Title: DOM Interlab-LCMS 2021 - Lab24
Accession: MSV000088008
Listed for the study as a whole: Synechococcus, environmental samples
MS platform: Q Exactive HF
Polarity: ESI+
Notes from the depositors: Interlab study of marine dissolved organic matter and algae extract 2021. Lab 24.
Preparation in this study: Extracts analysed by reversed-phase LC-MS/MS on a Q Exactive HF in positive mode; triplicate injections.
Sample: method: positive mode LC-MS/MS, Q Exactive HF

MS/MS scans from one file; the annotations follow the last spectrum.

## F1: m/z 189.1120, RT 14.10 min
- VERY STRONG (>60%): 83.0855 [C6H11+ loss of C3H6O4]	111.0805 [C7H11O+ loss of C2H6O3]	189.1121 [precursor]
- STRONG (25-60%): 139.0754 [C8H11O2+ loss of CH6O2]	157.0860 [C8H13O3+ loss of CH4O]
- MEDIUM (5-25%): 55.0545 [C4H7+ loss of C5H10O4]	69.0700 [C5H9+ loss of C4H8O4]	129.0910 [C7H13O2+ loss of C2H4O2]	143.1067 [C8H15O2+ loss of CH2O2]	175.0966 [C8H15O4+ loss of CH2]
## F2: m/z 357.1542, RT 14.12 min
- VERY STRONG (>60%): 205.0861 [C12H13O3+ loss of C5H12O5]	219.1017 [C13H15O3+ loss of C4H10O5]	233.1173 [C14H17O3+ loss of C3H8O5]	247.0971 [C14H15O4+ loss of C3H10O4]	261.1125 [C15H17O4+ loss of C2H8O4]	279.1224 [C15H19O5+ loss of C2H6O3]	293.1371	307.1175 [C16H19O6+ loss of CH6O2]	339.1405
- STRONG (25-60%): 289.1069 [C16H17O5+ loss of CH8O3]
## F3: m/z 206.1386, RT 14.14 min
- VERY STRONG (>60%): 189.1122 [C9H17O4+ loss of NH3]
- MEDIUM (5-25%): 83.0855 [C6H11+ loss of C3H9NO4]	111.0805 [C7H11O+ loss of C2H9NO3]	139.0753 [C8H11O2+ loss of CH9NO2]	143.1067 [C8H15O2+ loss of CH5NO2]	157.0860 [C8H13O3+ loss of CH7NO]
- WEAK (<5%): 171.1013	175.0968
## F4: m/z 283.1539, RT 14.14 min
- VERY STRONG (>60%): 177.0910 [C11H13O2+ loss of C4H10O3]	205.0860 [C12H13O3+ loss of C3H10O2]	205.1224 [C13H17O2+ loss of C2H6O3]	223.0966 [C12H15O4+ loss of C3H8O]	237.1122 [C13H17O4+ loss of C2H6O]	251.0915	265.1436 [C15H21O4+ loss of H2O]
- STRONG (25-60%): 163.0754 [C10H11O2+ loss of C5H12O3]	237.1488 [C14H21O3+ loss of CH2O2]	283.1537 [precursor]
## F5: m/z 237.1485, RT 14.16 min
- VERY STRONG (>60%): 237.1487 [precursor]
- MEDIUM (5-25%): 159.1170 [C12H15+ loss of C2H6O3]	163.0755 [C10H11O2+ loss of C4H10O]	177.0912 [C11H13O2+ loss of C3H8O]	177.1275 [C12H17O+ loss of C2H4O2]	181.0860 [C10H13O3+ loss of C4H8]	219.1382 [C14H19O2+ loss of H2O]
- WEAK (<5%): 135.0805 [C9H11O+ loss of C5H10O2]	191.1068 [C12H15O2+ loss of C2H6O]	219.1019
## F6: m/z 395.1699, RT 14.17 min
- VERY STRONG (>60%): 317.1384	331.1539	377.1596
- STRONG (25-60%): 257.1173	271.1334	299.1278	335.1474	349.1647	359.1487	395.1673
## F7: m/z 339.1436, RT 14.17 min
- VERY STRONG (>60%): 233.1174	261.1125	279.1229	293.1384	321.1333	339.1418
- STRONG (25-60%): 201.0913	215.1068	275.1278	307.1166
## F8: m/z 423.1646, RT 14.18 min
- VERY STRONG (>60%): 299.1280 [C18H19O4+ loss of C3H8O5]	345.1330 [C19H21O6+ loss of C2H6O3]	359.1487 [C20H23O6+ loss of CH2O2 + H2O]	405.1543 [C21H25O8+ loss of H2O]	423.1655 [precursor]
- STRONG (25-60%): 285.1118 [C17H17O4+ loss of C4H10O5]	327.1225 [C19H19O5+ loss of C2H8O4]	363.1432 [C19H23O7+ loss of C2H4O2]	373.1280 [C20H21O7+ loss of CH6O2]	377.1596 [C20H25O7+ loss of CH2O2]
## F9: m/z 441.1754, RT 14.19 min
- VERY STRONG (>60%): 243.1020 [C15H15O3+ loss of C6H14O7]	257.1169 [C16H17O3+ loss of C5H12O7]	285.1115	299.1273 [C18H19O4+ loss of C3H10O6]	317.1378 [C18H21O5+ loss of C3H8O5]	345.1328 [C19H21O6+ loss of C2H8O4]	363.1421	391.1386 [C20H23O8+ loss of CH6O2]	405.1547 [C21H25O8+ loss of 2 H2O]	423.1661 [C21H27O9+ loss of H2O]
## F10: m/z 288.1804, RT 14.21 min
- VERY STRONG (>60%): 114.0914 [C6H12NO+ loss of C8H14O4]	224.1282 [C12H18NO3+ loss of C2H8O2]	256.1544 [C13H22NO4+ loss of CH4O]
- STRONG (25-60%): 96.0808 [C6H10N+ loss of C8H16O5]	206.1177 [C12H16NO2+ loss of C2H10O3]	221.1174 [C13H17O3+ loss of CH9NO2]	228.1595 [C12H22NO3+ loss of C2H4O2]	288.1807 [precursor]
- MEDIUM (5-25%): 95.0492 [C6H7O+ loss of C8H19NO4]	253.1436 [C14H21O4+ loss of H2O + NH3]
## F11: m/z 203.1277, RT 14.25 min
- VERY STRONG (>60%): 139.1118 [C9H15O+ loss of CH2O2 + H2O]	203.1279 [precursor]
- STRONG (25-60%): 121.1013 [C9H13+ loss of CH6O4]
- MEDIUM (5-25%): 69.0700 [C5H9+ loss of C5H10O4]	81.0699 [C6H9+ loss of C4H10O4]	93.0700 [C7H9+ loss of C3H10O4]	95.0856 [C7H11+ loss of C3H8O4]	97.0649 [C6H9O+ loss of C4H10O3]	97.1013 [C7H13+ loss of C3H6O4]	111.1169 [C8H15+ loss of C2H4O4]
## F12: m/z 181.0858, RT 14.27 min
- VERY STRONG (>60%): 105.0335 [C7H5O+ loss of C3H8O2]
- MEDIUM (5-25%): 107.0855 [C8H11+ loss of C2H2O3]	121.0648 [C8H9O+ loss of C2H4O2]	121.1012	123.0440 [C7H7O2+ loss of C3H6O]	123.0804 [C8H11O+ loss of C2H2O2]	135.1168	163.0753 [C10H11O2+ loss of H2O]	163.1117	181.0859 [precursor]
## F13: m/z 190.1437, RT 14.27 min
- VERY STRONG (>60%): 95.0855 [C7H11+ loss of C2H9NO3]
- STRONG (25-60%): 123.0804 [C8H11O+ loss of CH9NO2]	159.1016 [C8H15O3+ loss of CH5N]
- MEDIUM (5-25%): 141.0910 [C8H13O2+ loss of CH7NO]	173.1173 [C9H17O3+ loss of NH3]
- WEAK (<5%): 113.0960 [C7H13O+ loss of C2H7NO2]
## F14: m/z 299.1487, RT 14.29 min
- VERY STRONG (>60%): 193.0860 [C11H13O3+ loss of C4H10O3]	207.1015 [C12H15O3+ loss of C3H8O3]	221.1175 [C13H17O3+ loss of C2H6O3]	235.1331 [C14H19O3+ loss of CH2O2 + H2O]	239.0915 [C12H15O5+ loss of C3H8O]	249.1122 [C14H17O4+ loss of CH6O2]	253.1072 [C13H17O5+ loss of C2H6O]	253.1438 [C14H21O4+ loss of CH2O2]	267.1235 [C14H19O5+ loss of CH4O]	281.1385 [C15H21O5+ loss of H2O]
## F15: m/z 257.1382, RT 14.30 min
- VERY STRONG (>60%): 179.1066 [C11H15O2+ loss of C2H6O3]
- STRONG (25-60%): 161.0961 [C11H13O+ loss of C2H8O4]	165.0547	165.0909 [C10H13O2+ loss of C3H8O3]	179.0703 [C10H11O3+ loss of C3H10O2]	197.1173 [C11H17O3+ loss of C2H4O2]	207.1016 [C12H15O3+ loss of CH6O2]	225.0760	225.1121 [C12H17O4+ loss of CH4O]	239.1284 [C13H19O4+ loss of H2O]
## F16: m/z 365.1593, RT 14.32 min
- VERY STRONG (>60%): 347.1485 [C19H23O6+ loss of H2O]	365.1582 [precursor]
- STRONG (25-60%): 241.1225 [C16H17O2+ loss of C3H8O5]	245.1175 [C15H17O3+ loss of C4H8O4]	287.1281 [C17H19O4+ loss of C2H6O3]	301.1438 [C18H21O4+ loss of CH2O2 + H2O]	305.1376 [C17H21O5+ loss of C2H4O2]	319.1538 [C18H23O5+ loss of CH2O2]	329.1383 [C19H21O5+ loss of 2 H2O]	333.1319
## F17: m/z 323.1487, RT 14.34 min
- VERY STRONG (>60%): 305.1384 [C17H21O5+ loss of H2O]	323.1475 [precursor]
- STRONG (25-60%): 203.1068 [C13H15O2+ loss of C4H8O4]	217.1225 [C14H17O2+ loss of C3H6O4]	231.1380 [C15H19O2+ loss of C2H4O4]	235.1330 [C14H19O3+ loss of C3H4O3]	245.1174 [C15H17O3+ loss of C2H6O3]	259.1332 [C16H19O3+ loss of CH2O2 + H2O]	263.1275 [C15H19O4+ loss of C2H4O2]	277.1437 [C16H21O4+ loss of CH2O2]
## F18: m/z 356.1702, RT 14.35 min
- VERY STRONG (>60%): 254.1387 [C13H20NO4+ loss of C4H6O3]	296.1494 [C15H22NO5+ loss of C2H4O2]
- STRONG (25-60%): 91.0574	162.0915 [C10H12NO+ loss of C7H14O6]	194.1177 [C11H16NO2+ loss of C6H10O5]	222.1125 [C12H16NO3+ loss of C5H10O4]	324.1443 [C16H22NO6+ loss of CH4O]	339.1442 [C17H23O7+ loss of NH3]
- MEDIUM (5-25%): 286.0096	321.1341 [C17H21O6+ loss of H2O + NH3]
## F19: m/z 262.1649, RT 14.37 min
- VERY STRONG (>60%): 167.1067 [C10H15O2+ loss of C2H9NO3]	195.1016 [C11H15O3+ loss of CH9NO2]
- STRONG (25-60%): 213.1122 [C11H17O4+ loss of CH7NO]
- MEDIUM (5-25%): 121.1012 [C9H13+ loss of C3H11NO5]	131.0856 [C10H11+ loss of C2H13NO5]	149.0962 [C10H13O+ loss of C2H11NO4]	177.0911 [C11H13O2+ loss of CH11NO3]	181.1223 [C11H17O2+ loss of CH7NO3]	209.1173 [C12H17O3+ loss of 2 H2O + NH3]	227.1277 [C12H19O4+ loss of H2O + NH3]
## F20: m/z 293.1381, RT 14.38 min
- VERY STRONG (>60%): 101.0598 [C5H9O2+ loss of C11H12O3]
- STRONG (25-60%): 293.1371 [precursor]
- MEDIUM (5-25%): 159.1169 [C12H15+ loss of C4H6O5]	173.0962 [C12H13O+ loss of C4H8O4]	187.1118 [C13H15O+ loss of C3H6O4]	215.1069 [C14H15O2+ loss of C2H6O3]	229.1226 [C15H17O2+ loss of CH2O2 + H2O]	233.1174 [C14H17O3+ loss of C2H4O2]	247.1332 [C15H19O3+ loss of CH2O2]	275.1277 [C16H19O4+ loss of H2O]

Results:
F1 (189.1120): Ion formula C9H17O4+; adduct and structure open. Confidence 1.00.
F2 (357.1542): C17H25O8+; most likely C17H24O8 as [M+H]+. No structure assigned.
F3 (206.1386): C9H20NO4+; most likely C9H16O4 as [M+NH4]+. No structure assigned. Confidence 0.96.
Chance of each structure for C9H16O4 [M+NH4]+: Suberic acid monomethyl ester, COC(=O)CCCCCCC(=O)O: 13% | Azelaic acid, O=C(O)CCCCCCCC(=O)O: 9% | none of these: 78%
F4 (283.1539): C15H23O5+; most likely C15H22O5 as [M+H]+. No structure assigned.
F5 (237.1485): Ion formula C14H21O3+; adduct and structure open. Confidence 1.00.
F6 (395.1699): Not annotated.
F7 (339.1436): No annotation.
F8 (423.1646): Ion formula C21H27O9+; adduct and structure open.
F9 (441.1754): C21H29O10+; most likely C21H28O10 as [M+H]+. No structure assigned.
F10 (288.1804): Ion formula C14H26NO5+; adduct and structure open. Likely class: Fatty Acyls. Confidence 1.00.
F11 (203.1277): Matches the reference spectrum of Sebacic acid. Formula C10H18O4, ion [M+H]+, structure O=C(O)CCCCCCCCC(=O)O. Class: Lipids and lipid-like molecules > Fatty Acyls.
F12 (181.0858): C10H13O3+; most likely C10H12O3 as [M+H]+. No structure assigned. Confidence 0.94.
Chance of each structure for C10H12O3 [M+H]+: 2-hydroxypropyl benzoate, CC(O)COC(=O)c1ccccc1: 10% | none of these: 90%
F13 (190.1437): Ion formula C9H20NO3+; adduct and structure open.
F14 (299.1487): C15H23O6+; most likely C15H22O6 as [M+H]+. No structure assigned.
F15 (257.1382): C13H21O5+; most likely C13H20O5 as [M+H]+. No structure assigned. Confidence 0.86.
F16 (365.1593): C19H25O7+; most likely C19H24O7 as [M+H]+. No structure assigned.
F17 (323.1487): C17H23O6+; most likely C17H22O6 as [M+H]+. No structure assigned. Confidence 0.86.
F18 (356.1702): Ion formula C17H26NO7+; adduct and structure open. Confidence 1.00.
F19 (262.1649): C12H24NO5+; most likely C12H20O5 as [M+NH4]+. No structure assigned. Confidence 0.99.
F20 (293.1381): Ion formula C16H21O5+; adduct and structure open. Confidence 0.99.
